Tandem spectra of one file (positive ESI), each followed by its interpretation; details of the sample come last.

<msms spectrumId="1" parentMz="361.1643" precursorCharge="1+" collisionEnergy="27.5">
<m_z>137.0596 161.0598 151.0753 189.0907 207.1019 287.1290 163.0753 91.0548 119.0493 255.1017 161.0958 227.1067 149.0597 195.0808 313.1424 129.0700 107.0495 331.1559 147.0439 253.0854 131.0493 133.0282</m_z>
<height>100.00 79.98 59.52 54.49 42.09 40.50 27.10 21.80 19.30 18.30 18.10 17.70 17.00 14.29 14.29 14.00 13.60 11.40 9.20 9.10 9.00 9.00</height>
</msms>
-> Likely formula C20H24O6 ([M+H]+, ion C20H25O6+).
Fragment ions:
287.1290 C17H19O4+ (loss of C3H6O2)
255.1017 C16H15O3+
227.1067 C15H15O2+
207.1019 C12H15O3+
195.0808 C14H11O+
189.0907 C12H13O2+
163.0753 C10H11O2+
161.0958 C11H13O+
161.0598 C10H9O2+
151.0753 C9H11O2+
149.0597 C9H9O2+
147.0439 C9H7O2+
137.0596 C8H9O2+
133.0282 C8H5O2+
131.0493 C9H7O+
129.0700 C10H9+
119.0493 C8H7O+
107.0495 C7H7O+
91.0548 C7H7+
Structure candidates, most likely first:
Dihydrodehydrodiconiferyl alcohol, COc1cc(C2Oc3c(OC)cc(CCCO)cc3C2CO)ccc1O as [M+H]+, p=23%
COc1cc(C2Oc3c(OC)cc(C(O)C(C)O)cc3C2C)ccc1O as [M+H]+, p=5%
4,7,9,9'-Tetrahydroxy-3,3'-dimethoxy-8-O-4'-neolignan, COc1cc(C(O)C(CO)Oc2ccc(CCCO)cc2OC)ccc1O as [M+H-H2O]+, p=3%
something else, p=69%

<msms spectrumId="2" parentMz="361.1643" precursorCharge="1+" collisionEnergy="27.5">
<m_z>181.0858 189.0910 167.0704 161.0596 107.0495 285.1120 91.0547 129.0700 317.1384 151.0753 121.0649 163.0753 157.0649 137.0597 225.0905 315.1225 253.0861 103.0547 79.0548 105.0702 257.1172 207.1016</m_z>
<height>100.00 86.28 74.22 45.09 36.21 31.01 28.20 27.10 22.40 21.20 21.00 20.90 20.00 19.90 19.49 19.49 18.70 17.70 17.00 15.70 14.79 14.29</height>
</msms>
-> Ion formula C20H25O6+; adduct and structure open.
Fragment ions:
317.1384 C18H21O5+ (loss of C2H4O)
315.1225 C18H19O5+ (loss of C2H6O)
285.1120 C17H17O4+ (loss of C3H8O2)
257.1172 C16H17O3+
225.0905 C15H13O2+
207.1016 C12H15O3+
189.0910 C12H13O2+
181.0858 C10H13O3+
167.0704 C9H11O3+
163.0753 C10H11O2+
161.0596 C10H9O2+
157.0649 C11H9O+
151.0753 C9H11O2+
137.0597 C8H9O2+
129.0700 C10H9+
121.0649 C8H9O+
107.0495 C7H7O+
105.0702 C8H9+
103.0547 C8H7+
91.0547 C7H7+
79.0548 C6H7+

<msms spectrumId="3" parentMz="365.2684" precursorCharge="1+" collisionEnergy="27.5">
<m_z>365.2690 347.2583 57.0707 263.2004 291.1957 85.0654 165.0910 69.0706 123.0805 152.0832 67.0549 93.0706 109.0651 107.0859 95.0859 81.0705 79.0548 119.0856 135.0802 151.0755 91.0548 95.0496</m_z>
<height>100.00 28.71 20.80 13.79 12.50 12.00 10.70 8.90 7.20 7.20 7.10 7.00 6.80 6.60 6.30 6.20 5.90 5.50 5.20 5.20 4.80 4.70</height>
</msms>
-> Likely formula C22H36O4 ([M+H]+, ion C22H37O4+).
Fragment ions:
365.2690 C22H37O4+ precursor
347.2583 C22H35O3+ (loss of H2O)
291.1957 C18H27O3+ (loss of C4H10O)
263.2004 C17H27O2+
165.0910 C10H13O2+
152.0832 C9H12O2+•
151.0755 C9H11O2+
135.0802 C9H11O+
123.0805 C8H11O+
119.0856 C9H11+
109.0651 C7H9O+
107.0859 C8H11+
95.0859 C7H11+
95.0496 C6H7O+
93.0706 C7H9+
91.0548 C7H7+
85.0654 C5H9O+
81.0705 C6H9+
79.0548 C6H7+
69.0706 C5H9+
67.0549 C5H7+
57.0707 C4H9+

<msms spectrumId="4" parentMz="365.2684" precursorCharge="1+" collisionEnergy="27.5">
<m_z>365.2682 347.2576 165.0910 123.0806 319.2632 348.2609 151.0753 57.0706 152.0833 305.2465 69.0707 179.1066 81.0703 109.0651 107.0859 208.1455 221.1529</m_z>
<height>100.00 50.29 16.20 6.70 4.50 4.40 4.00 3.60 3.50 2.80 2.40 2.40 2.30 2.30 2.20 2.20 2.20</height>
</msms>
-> Ion formula C22H37O4+; adduct and structure open.
Fragment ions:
365.2682 C22H37O4+ precursor
347.2576 C22H35O3+ (loss of H2O)
319.2632 C21H35O2+ (loss of CH2O2)
221.1529 C14H21O2+
179.1066 C11H15O2+
165.0910 C10H13O2+
151.0753 C9H11O2+
123.0806 C8H11O+
109.0651 C7H9O+
107.0859 C8H11+
81.0703 C6H9+
69.0707 C5H9+
57.0706 C4H9+

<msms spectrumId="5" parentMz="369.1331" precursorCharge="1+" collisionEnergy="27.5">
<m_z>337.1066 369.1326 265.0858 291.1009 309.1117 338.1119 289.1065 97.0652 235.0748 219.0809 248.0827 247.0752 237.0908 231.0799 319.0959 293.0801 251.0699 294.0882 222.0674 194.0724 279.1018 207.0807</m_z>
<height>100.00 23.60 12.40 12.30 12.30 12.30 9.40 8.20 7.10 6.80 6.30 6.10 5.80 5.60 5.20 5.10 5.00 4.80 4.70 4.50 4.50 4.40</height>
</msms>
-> Ion formula C21H21O6+; adduct and structure open.
Fragment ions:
369.1326 C21H21O6+ precursor
337.1066 C20H17O5+ (loss of CH4O)
319.0959 C20H15O4+ (loss of CH6O2)
309.1117 C19H17O4+ (loss of C2H4O2)
293.0801 C18H13O4+ (loss of C3H8O2)
291.1009 C19H15O3+ (loss of C2H6O3)
289.1065 C16H17O5+ (loss of C5H4O)
279.1018 C18H15O3+ (loss of C3H6O3)
265.0858 C17H13O3+
251.0699 C16H11O3+
247.0752 C17H11O2+
237.0908 C16H13O2+
235.0748 C16H11O2+
231.0799 C17H11O+
219.0809 C16H11O+
207.0807 C15H11O+
97.0652 C6H9O+

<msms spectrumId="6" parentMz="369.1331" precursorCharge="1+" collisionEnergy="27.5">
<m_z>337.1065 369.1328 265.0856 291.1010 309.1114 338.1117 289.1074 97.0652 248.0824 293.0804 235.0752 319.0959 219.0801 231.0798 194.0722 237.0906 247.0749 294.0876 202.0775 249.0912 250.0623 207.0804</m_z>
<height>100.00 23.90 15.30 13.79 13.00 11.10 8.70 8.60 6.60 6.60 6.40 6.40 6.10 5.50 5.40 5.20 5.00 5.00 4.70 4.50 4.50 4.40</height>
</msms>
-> Ion formula C21H21O6+; adduct and structure open.
Fragment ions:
369.1328 C21H21O6+ precursor
337.1065 C20H17O5+ (loss of CH4O)
319.0959 C20H15O4+ (loss of CH6O2)
309.1114 C19H17O4+ (loss of C2H4O2)
293.0804 C18H13O4+ (loss of C3H8O2)
291.1010 C19H15O3+ (loss of C2H6O3)
289.1074 C16H17O5+ (loss of C5H4O)
265.0856 C17H13O3+
249.0912 C17H13O2+
247.0749 C17H11O2+
237.0906 C16H13O2+
235.0752 C16H11O2+
231.0798 C17H11O+
219.0801 C16H11O+
207.0804 C15H11O+
97.0652 C6H9O+

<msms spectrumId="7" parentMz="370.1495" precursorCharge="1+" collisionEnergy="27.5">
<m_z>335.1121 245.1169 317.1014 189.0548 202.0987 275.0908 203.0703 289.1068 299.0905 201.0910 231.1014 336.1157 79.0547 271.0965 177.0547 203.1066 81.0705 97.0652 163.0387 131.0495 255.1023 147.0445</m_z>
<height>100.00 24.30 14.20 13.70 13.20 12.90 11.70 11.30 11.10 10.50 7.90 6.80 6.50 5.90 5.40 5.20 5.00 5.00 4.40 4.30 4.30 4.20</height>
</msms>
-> Likely formula C17H20O8 ([M+NH4]+, ion C17H24NO8+).
Fragment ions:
335.1121 C17H19O7+ (loss of H2O + NH3)
317.1014 C17H17O6+ (loss of 2 H2O + NH3)
289.1068 C16H17O5+ (loss of CH7NO3)
275.0908 C15H15O5+ (loss of C2H9NO3)
271.0965 C16H15O4+ (loss of CH9NO4)
255.1023 C16H15O3+
245.1169 C15H17O3+
231.1014 C14H15O3+
203.1066 C13H15O2+
203.0703 C12H11O3+
202.0987 C13H14O2+•
201.0910 C13H13O2+
189.0548 C11H9O3+
177.0547 C10H9O3+
163.0387 C9H7O3+
147.0445 C9H7O2+
131.0495 C9H7O+
97.0652 C6H9O+
81.0705 C6H9+
79.0547 C6H7+

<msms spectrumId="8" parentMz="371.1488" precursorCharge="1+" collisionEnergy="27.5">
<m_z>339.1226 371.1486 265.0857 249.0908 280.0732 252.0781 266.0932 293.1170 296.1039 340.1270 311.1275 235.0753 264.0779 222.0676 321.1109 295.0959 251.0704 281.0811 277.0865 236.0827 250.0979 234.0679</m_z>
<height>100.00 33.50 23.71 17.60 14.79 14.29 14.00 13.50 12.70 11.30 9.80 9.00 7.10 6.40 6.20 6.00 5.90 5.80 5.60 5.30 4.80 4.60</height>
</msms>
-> Ion formula C21H23O6+; adduct and structure open.
Fragment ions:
371.1486 C21H23O6+ precursor
339.1226 C20H19O5+ (loss of CH4O)
311.1275 C19H19O4+ (loss of C2H4O2)
296.1039 C18H16O4+•
295.0959 C18H15O4+ (loss of C3H8O2)
293.1170 C19H17O3+ (loss of C2H6O3)
281.0811 C17H13O4+ (loss of C4H10O2)
280.0732 C17H12O4+•
277.0865 C18H13O3+ (loss of C3H10O3)
266.0932 C17H14O3+•
265.0857 C17H13O3+
252.0781 C16H12O3+•
251.0704 C16H11O3+
249.0908 C17H13O2+
235.0753 C16H11O2+

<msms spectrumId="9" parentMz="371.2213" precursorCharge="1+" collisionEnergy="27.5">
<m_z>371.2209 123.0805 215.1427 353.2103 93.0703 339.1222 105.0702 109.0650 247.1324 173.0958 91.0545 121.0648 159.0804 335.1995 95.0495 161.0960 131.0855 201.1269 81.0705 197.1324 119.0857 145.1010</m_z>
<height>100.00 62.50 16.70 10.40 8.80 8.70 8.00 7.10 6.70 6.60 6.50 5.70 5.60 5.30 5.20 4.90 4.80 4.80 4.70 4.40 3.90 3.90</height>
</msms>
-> Ion formula C23H31O4+; adduct and structure open.
Fragment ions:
371.2209 C23H31O4+ precursor
353.2103 C23H29O3+ (loss of H2O)
247.1324 C15H19O3+
215.1427 C15H19O+
201.1269 C14H17O+
197.1324 C15H17+
173.0958 C12H13O+
161.0960 C11H13O+
159.0804 C11H11O+
145.1010 C11H13+
131.0855 C10H11+
123.0805 C8H11O+
121.0648 C8H9O+
119.0857 C9H11+
109.0650 C7H9O+
105.0702 C8H9+
95.0495 C6H7O+
93.0703 C7H9+
91.0545 C7H7+
81.0705 C6H9+

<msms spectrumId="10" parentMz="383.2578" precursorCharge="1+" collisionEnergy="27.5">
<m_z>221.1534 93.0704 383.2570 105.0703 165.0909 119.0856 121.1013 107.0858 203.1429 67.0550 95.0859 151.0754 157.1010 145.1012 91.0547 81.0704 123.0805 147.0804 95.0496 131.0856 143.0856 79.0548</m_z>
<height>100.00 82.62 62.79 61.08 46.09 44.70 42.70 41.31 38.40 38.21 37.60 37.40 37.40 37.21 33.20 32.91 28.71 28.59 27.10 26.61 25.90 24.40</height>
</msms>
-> Likely formula C25H34O3 ([M+H]+, ion C25H35O3+). Likely class: Prenol lipids.
Fragment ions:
383.2570 C25H35O3+ precursor
221.1534 C14H21O2+
203.1429 C14H19O+
165.0909 C10H13O2+
157.1010 C12H13+
151.0754 C9H11O2+
147.0804 C10H11O+
145.1012 C11H13+
143.0856 C11H11+
131.0856 C10H11+
123.0805 C8H11O+
121.1013 C9H13+
119.0856 C9H11+
107.0858 C8H11+
105.0703 C8H9+
95.0859 C7H11+
95.0496 C6H7O+
93.0704 C7H9+
91.0547 C7H7+
81.0704 C6H9+
79.0548 C6H7+
67.0550 C5H7+
Structure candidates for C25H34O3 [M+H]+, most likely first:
5,6-epoxy-3-hydroxy-5,6-dihydro-12'-apo-beta-caroten-12'-al, CC(C=O)=CC=CC=C(C)C=CC=C(C)C=CC12OC1(C)CC(O)CC2(C)C, p=25%
CC(C=O)=CC=CC=C(C)C=CC=C(C)C=C=C1C(C)(C)CC(O)CC1(C)O, p=4%
CC(C=CC=C(C)C=CC1=C(C)C(=O)C(O)CC1(C)C)=CC=CC=C(C)CO (in silico), p=3%
something else, p=68%

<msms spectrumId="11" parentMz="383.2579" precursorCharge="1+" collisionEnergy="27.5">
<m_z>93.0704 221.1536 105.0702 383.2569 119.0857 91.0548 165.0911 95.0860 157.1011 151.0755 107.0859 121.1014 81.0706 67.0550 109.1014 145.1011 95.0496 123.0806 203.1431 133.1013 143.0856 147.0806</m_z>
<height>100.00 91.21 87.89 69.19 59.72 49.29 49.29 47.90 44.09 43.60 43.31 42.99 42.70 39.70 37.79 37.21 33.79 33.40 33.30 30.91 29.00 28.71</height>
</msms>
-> Likely formula C25H34O3 ([M+H]+, ion C25H35O3+). Likely class: Prenol lipids.
Fragment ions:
383.2569 C25H35O3+ precursor
221.1536 C14H21O2+
203.1431 C14H19O+
165.0911 C10H13O2+
157.1011 C12H13+
151.0755 C9H11O2+
147.0806 C10H11O+
145.1011 C11H13+
143.0856 C11H11+
133.1013 C10H13+
123.0806 C8H11O+
121.1014 C9H13+
119.0857 C9H11+
109.1014 C8H13+
107.0859 C8H11+
105.0702 C8H9+
95.0860 C7H11+
95.0496 C6H7O+
93.0704 C7H9+
91.0548 C7H7+
81.0706 C6H9+
67.0550 C5H7+
Structure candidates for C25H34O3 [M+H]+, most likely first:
5,6-epoxy-3-hydroxy-5,6-dihydro-12'-apo-beta-caroten-12'-al, CC(C=O)=CC=CC=C(C)C=CC=C(C)C=CC12OC1(C)CC(O)CC2(C)C, p=25%
CC(C=O)=CC=CC=C(C)C=CC=C(C)C=C=C1C(C)(C)CC(O)CC1(C)O, p=4%
CC(C=CC=C(C)C=CC1=C(C)C(=O)C(O)CC1(C)C)=CC=CC=C(C)CO (in silico), p=3%
something else, p=68%

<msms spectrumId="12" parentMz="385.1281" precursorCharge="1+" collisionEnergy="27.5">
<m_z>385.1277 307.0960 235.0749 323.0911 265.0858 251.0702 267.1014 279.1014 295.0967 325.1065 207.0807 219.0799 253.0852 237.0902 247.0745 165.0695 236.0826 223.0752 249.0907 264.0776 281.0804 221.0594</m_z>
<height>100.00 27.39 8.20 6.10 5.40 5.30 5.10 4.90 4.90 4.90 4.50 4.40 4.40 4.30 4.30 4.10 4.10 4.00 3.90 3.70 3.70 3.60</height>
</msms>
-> Likely formula C21H20O7 ([M+H]+, ion C21H21O7+).
Fragment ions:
385.1277 C21H21O7+ precursor
325.1065 C19H17O5+ (loss of C2H4O2)
323.0911 C19H15O5+ (loss of C2H6O2)
307.0960 C19H15O4+ (loss of C2H6O3)
295.0967 C18H15O4+ (loss of C3H6O3)
281.0804 C17H13O4+
279.1014 C18H15O3+
267.1014 C17H15O3+
265.0858 C17H13O3+
264.0776 C17H12O3+•
253.0852 C16H13O3+
251.0702 C16H11O3+
249.0907 C17H13O2+
236.0826 C16H12O2+•
235.0749 C16H11O2+
223.0752 C15H11O2+
221.0594 C15H9O2+
219.0799 C16H11O+
207.0807 C15H11O+
165.0695 C13H9+
Structure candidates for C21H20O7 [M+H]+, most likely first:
COc1cc(-c2c3c(cc4c2OCO4)CC2COC(=O)C2C3)cc(OC)c1O, p=11%
COc1cc2c(c(OC)c1O)-c1cc3c(cc1CC1COC(=O)C1C2)OCO3, p=11%
something else, p=78%

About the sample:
Study organism: Stachyurus yunnanensis
Mass spectrometer: Q Exactive
Dataset: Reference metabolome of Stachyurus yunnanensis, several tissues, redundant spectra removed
